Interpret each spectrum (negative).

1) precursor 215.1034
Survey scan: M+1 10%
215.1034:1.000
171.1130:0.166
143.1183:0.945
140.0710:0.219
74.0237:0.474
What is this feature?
The ion is C9H15N2O4-. Likely class: Carboxylic acids and derivatives. It comes off at 1.6 min. Collision energy 57.
Peaks: 74.0237 C2H4NO2- | 140.0710 C7H10NO2- | 143.1183 C7H15N2O- | 171.1130 C8H15N2O2- | 215.1034 precursor

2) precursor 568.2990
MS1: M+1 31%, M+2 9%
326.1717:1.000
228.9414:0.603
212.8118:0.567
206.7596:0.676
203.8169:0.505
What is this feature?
No confident match or formula. It comes off at 1.6 min. Collision energy 57.

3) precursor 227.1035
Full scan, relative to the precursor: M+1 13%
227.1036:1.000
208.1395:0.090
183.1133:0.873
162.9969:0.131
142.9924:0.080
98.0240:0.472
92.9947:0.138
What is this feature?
C10H15N2O4-; most likely C10H16N2O4 as [M-H]-. No structure assigned. It comes off at 1.6 min. Collision energy 57.
Chance of each structure for C10H16N2O4 [M-H]-: CC(C)CC1NC(=O)C(CC(=O)O)NC1=O (7%) | 2-(5-butan-2-yl-3,6-dioxopiperazin-2-yl)acetic acid, CCC(C)C1NC(=O)C(CC(=O)O)NC1=O (in silico) (4%) | none of these (89%)
Peaks: 98.0240 C4H4NO2- | 183.1133 C9H15N2O2- | 227.1036 precursor

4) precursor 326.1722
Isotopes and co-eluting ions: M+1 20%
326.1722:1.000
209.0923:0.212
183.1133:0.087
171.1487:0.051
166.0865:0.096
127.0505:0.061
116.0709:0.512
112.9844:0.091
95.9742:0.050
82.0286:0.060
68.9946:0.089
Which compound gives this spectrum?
The ion is C15H24N3O5-. It comes off at 1.5 min. Collision energy 57.
Peaks: 82.0286 C4H4NO- | 116.0709 C5H10NO2- | 127.0505 C5H7N2O2- | 166.0865 C9H12NO2- | 171.1487 C9H19N2O- | 183.1133 C9H15N2O2- | 209.0923 C10H13N2O3- | 326.1722 precursor

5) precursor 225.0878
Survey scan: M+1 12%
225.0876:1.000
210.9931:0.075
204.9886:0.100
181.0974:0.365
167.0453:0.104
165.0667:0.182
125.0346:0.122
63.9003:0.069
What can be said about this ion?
The ion is C10H13N2O4-. It comes off at 1.6 min. Collision energy 57.
Peaks: 125.0346 C5H5N2O2- | 165.0667 C8H9N2O2- | 167.0453 C7H7N2O3- | 181.0974 C9H13N2O2- | 225.0876 precursor

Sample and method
MS platform: Thermo Q Exactive HF hybrid Orbitrap
Preparation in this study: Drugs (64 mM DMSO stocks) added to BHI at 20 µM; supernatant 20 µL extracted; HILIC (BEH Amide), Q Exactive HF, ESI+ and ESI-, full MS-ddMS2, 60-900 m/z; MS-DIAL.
Material: bacterial growth medium
Dose: 20 µM
Run type: medium control
Treatment: Alosetronmonohydrochloride
Medium: Brain Heart Infusion
Dataset: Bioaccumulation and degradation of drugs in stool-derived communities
